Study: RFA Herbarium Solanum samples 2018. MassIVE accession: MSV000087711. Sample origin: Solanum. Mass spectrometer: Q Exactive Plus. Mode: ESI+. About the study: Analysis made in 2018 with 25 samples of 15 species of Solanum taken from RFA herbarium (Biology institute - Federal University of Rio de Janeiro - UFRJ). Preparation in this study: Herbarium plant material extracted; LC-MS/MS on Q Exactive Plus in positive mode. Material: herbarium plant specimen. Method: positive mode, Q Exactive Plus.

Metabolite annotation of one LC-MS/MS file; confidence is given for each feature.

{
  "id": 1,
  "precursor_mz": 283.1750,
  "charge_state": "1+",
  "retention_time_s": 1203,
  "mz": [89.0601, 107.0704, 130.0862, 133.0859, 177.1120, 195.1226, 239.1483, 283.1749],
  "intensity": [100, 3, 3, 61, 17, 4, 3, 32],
  "ion": ["C4H9O2+ (piece *CCOCCO)", "", "", "C6H13O3+ (piece *CCOCCOCCO)", "C8H17O4+ (piece *CCOCCOCCOCCO)", "C8H19O5+ (piece *OCCOCCOCCOCCO)", "C10H23O6+ (loss of C2H4O)", "precursor"]
}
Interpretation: Level 2: Hexaethylene glycol | C12H26O7 | [M+H]+ | C(O)COCCOCCOCCOCCOCCO

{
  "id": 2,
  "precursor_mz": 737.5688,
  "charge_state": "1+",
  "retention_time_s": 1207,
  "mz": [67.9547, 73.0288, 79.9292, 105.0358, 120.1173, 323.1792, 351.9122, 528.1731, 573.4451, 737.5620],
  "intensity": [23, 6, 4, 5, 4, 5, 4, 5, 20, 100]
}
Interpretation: Unassigned.

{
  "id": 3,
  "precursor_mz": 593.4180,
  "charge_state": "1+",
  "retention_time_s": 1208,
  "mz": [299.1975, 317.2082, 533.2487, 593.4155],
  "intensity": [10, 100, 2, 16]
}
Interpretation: Unknown.
